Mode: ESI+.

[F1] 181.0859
56.9652: 0.14
74.0964: 0.01
97.9911: 0.06
116.0020: 0.03
116.9718: 0.15
120.0807: 0.01
121.0648: 0.05 C8H9O+ (C2H4O2 lost)
121.0882: 0.01
134.0123: 0.02
135.0803: 1.00 C9H11O+ (CH2O2 lost)
136.0838: 0.06
138.0920: 0.01
139.0757: 0.02
139.9884: 0.02
140.0683: 0.12
140.9514: 0.03
148.9619: 0.01
162.0916: 0.01
181.0861: 0.26 precursor
Annotation?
C10H13O3+; most likely C10H12O3 as [M+H]+. No structure assigned. Retention time: 225 s.

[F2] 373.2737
53.9970: 0.06
56.0452: 0.05
81.0702: 0.08 C6H9+
105.0701: 0.07 C8H9+
133.1013: 0.10 C10H13+
159.1168: 0.08 C12H15+
161.1326: 0.10 C12H17+
177.8908: 0.06
189.1612: 0.07
213.1633: 0.10 C16H21+
216.0125: 0.08
304.1121: 0.08
337.2530: 0.08 C24H33O+ (2 H2O lost)
355.2635: 1.00 C24H35O2+ (H2O lost)
373.2734: 0.10 precursor
Best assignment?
Composition C24H37O3+; not identified further. Class: Steroids and steroid derivatives. Retention time: 333 s.

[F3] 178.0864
58.0657: 0.04 C3H8N+
88.0215: 0.03
91.0545: 0.06 C7H7+ (C3H5NO2 lost)
119.0491: 0.15 C8H7O+ (C2H5NO lost)
132.0807: 1.00 C9H10N+ (CH2O2 lost)
133.0849: 0.02
133.1007: 0.03
145.0281: 0.03
178.0864: 0.10 precursor
What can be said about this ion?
C10H12NO2+; most likely C10H11NO2 as [M+H]+. No structure assigned. Retention time: 155 s.
Possible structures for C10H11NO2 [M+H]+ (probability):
1,2,3,4-Tetrahydroisoquinoline-3-carboxylic acid, O=C(O)C1Cc2ccccc2CN1 (12%)
O=C(O)C1NCCc2ccccc21 (3%)
none of these (85%)

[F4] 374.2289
70.0655: 0.06 C4H8N+
84.0810: 0.04 C5H10N+
86.0965: 1.00 C5H12N+
102.0549: 0.07 C4H8NO2+
157.1333: 0.05 C8H17N2O+
162.8835: 0.05
215.1393: 0.25 C10H19N2O3+
243.1337: 0.26 C11H19N2O4+
279.3505: 0.06
342.9239: 0.04
Identity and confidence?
C17H32N3O6+; most likely C17H31N3O6 as [M+H]+. No structure assigned. Retention time: 168 s.

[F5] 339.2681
163.9992: 0.05
281.2232: 0.08
295.2422: 0.05 C22H31+ (C2H4O lost)
321.2571: 0.46 C24H33+ (H2O lost)
339.2693: 1.00 precursor
What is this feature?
Composition C24H35O+; not identified further. Retention time: 350 s.

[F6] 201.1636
51.8988: 0.07
57.0702: 0.09 C4H9+
64.9780: 0.09
94.8998: 0.08
119.9570: 0.18
145.1012: 0.43 C11H13+ (C4H8 lost)
159.1170: 0.40 C12H15+ (C3H6 lost)
176.9042: 0.10
201.1633: 1.00 precursor
Identity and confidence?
Composition C15H21+; not identified further. Retention time: 483 s.

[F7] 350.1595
62.9897: 0.03
70.0654: 0.07 C4H8N+
72.0808: 0.06 C4H10N+
82.0653: 0.10 C5H8N+
84.0808: 0.05 C5H10N+
115.9796: 0.04
140.0598: 0.04
144.0813: 0.04 C10H10N+
150.0915: 0.08 C9H12NO+
151.0389: 0.36 C8H7O3+
182.1174: 1.00 C10H16NO2+
350.1599: 0.37 precursor
Identity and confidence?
C18H24NO6+; most likely C18H23NO6 as [M+H]+. No structure assigned. Retention time: 155 s.
Possible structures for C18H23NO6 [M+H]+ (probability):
Methylvanillylecgonine, COC(=O)C1C(OC(=O)c2ccc(OC)c(O)c2)CC2CCC1N2C (43%)
COC(=O)C1C(OC(=O)c2ccc(O)c(OC)c2)CC2CCC1N2C (in silico) (5%)
none of these (52%)

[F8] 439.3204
81.0701: 0.22 C6H9+
95.0854: 0.52 C7H11+
107.0859: 0.40 C8H11+
109.1012: 0.27 C8H13+
119.0856: 0.48 C9H11+
121.1011: 0.41 C9H13+
133.1012: 0.32 C10H13+
135.1166: 0.22 C10H15+
145.1010: 0.42 C11H13+
147.1170: 0.28 C11H15+
149.1326: 0.23 C11H17+
159.1169: 0.31 C12H15+
161.1324: 0.55 C12H17+
163.1481: 0.20 C12H19+
173.1321: 0.43 C13H17+
175.1481: 0.47 C13H19+
185.1326: 0.50 C14H17+
187.1481: 0.84 C14H19+
189.1638: 0.41 C14H21+
191.1798: 0.13 C14H23+
199.1482: 0.28 C15H19+
201.1635: 0.32 C15H21+
203.1796: 0.56 C15H23+
207.1377: 0.14 C13H19O2+
231.1384: 0.55 C15H19O2+
233.1543: 0.70 C15H21O2+
421.3076: 0.21 C29H41O2+ (H2O lost)
439.3186: 1.00 precursor
Which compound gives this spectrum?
Composition C29H43O3+; not identified further. Retention time: 365 s.

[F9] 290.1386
59.9544: 0.01
63.8873: 0.01
78.8919: 0.01
82.0652: 0.07 C5H8N+
84.0811: 0.02
100.0755: 0.01 C5H10NO+
105.0336: 0.15 C7H5O+ benzoyl
119.0491: 0.03 C8H7O+
150.0912: 0.07 C9H12NO+
165.0061: 0.01
168.1019: 1.00 C9H14NO2+ (piece *C1CC2CCC(C1C(=O)O)N2C)
169.1050: 0.03
243.1064: 0.02
272.1276: 0.03 C16H18NO3+ (H2O lost)
280.9344: 0.02
290.1380: 0.64 precursor
Identity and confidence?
[M+H]+, C16H19NO4, CN1C2CCC1C(C(=O)O)C(OC(=O)c1ccccc1)C2, Benzoylecgonine [level 2]. Retention time: 151 s.

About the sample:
Organism or sample type: Rattus norvegicus
Instrument: Q Exactive
Preparation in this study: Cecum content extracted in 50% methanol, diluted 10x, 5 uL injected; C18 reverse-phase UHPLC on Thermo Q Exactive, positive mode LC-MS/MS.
Sample metadata: method: C18 reverse phase, positive mode, Q Exactive; setting: site MI; material: cecum; extract: 50% MeOH
Dataset: CMI - SEED - Cecum Metabolomics
